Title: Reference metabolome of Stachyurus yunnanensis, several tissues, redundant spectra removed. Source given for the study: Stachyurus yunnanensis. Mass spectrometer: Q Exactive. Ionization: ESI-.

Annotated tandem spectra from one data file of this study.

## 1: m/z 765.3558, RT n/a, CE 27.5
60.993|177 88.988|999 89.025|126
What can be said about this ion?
Unknown.

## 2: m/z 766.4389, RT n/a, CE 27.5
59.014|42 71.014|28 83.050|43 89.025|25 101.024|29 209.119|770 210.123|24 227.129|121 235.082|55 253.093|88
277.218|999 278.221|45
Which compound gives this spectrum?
No confident match or formula.

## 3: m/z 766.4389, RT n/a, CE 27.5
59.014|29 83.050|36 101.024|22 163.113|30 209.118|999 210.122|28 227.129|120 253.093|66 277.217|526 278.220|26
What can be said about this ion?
No confident match or formula.

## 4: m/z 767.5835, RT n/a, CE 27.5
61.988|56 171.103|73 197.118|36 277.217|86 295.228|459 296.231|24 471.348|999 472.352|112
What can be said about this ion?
Unknown.

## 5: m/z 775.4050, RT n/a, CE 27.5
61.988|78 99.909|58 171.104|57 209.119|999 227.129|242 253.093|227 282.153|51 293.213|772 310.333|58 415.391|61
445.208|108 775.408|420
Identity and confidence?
Unassigned.

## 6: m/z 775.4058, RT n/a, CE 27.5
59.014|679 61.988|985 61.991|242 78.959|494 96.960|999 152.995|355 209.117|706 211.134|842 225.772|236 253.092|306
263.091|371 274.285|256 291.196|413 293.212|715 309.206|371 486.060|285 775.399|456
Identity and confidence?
Unknown.

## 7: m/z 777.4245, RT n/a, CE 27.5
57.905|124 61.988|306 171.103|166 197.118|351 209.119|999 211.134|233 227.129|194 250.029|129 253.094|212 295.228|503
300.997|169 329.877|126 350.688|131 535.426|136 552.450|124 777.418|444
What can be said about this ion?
Unassigned.

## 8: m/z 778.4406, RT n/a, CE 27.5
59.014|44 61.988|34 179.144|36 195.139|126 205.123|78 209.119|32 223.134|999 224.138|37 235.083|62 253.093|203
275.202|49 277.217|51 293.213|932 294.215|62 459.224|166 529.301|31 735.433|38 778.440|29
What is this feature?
Unknown.

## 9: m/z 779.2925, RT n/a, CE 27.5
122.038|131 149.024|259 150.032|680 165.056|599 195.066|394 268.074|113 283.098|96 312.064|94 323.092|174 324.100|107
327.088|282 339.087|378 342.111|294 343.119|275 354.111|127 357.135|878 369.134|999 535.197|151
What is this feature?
C41H47O15-; most likely C41H48O15 as [M-H]-. No structure assigned.
Chance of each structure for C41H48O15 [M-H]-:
  COc1cc(C(O)C(CO)Oc2ccc(C(O)C(CO)Oc3c(OC)cc(C4Oc5c(OC)cc(C=CCO)cc5C4CO)cc3OC)cc2OC)ccc1O (in silico): 17%
  COc1cc(C(O)C(CO)Oc2c(OC)cc(C(O)C(CO)Oc3ccc(C4Oc5c(OC)cc(C=CCO)cc5C4CO)cc3OC)cc2OC)ccc1O (in silico): 3%
  something else: 80%
Assigned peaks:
  122.038: C7H6O2-•
  149.024: C8H5O3-
  150.032: C8H6O3-•
  165.056: C9H9O3-
  195.066: C10H11O4-
  268.074: C16H12O4-•
  283.098: C17H15O4-
  323.092: C19H15O5-
  324.100: C19H16O5-•
  327.088: C18H15O6-
  339.087: C19H15O6-
  342.111: C19H18O6-•
  343.119: C19H19O6-
  354.111: C20H18O6-•
  357.135: C20H21O6-
  369.134: C21H21O6-
  535.197: C30H31O9-

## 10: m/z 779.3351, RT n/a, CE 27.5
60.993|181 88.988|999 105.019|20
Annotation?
No confident match or formula.

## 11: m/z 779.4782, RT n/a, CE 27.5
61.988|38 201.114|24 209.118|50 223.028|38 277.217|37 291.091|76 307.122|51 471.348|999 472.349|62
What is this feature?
No confident match or formula.

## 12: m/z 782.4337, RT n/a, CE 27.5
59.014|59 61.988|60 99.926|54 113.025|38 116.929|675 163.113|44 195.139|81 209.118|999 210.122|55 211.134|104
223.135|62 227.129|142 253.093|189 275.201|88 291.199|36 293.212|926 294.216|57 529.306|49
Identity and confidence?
No confident match or formula.
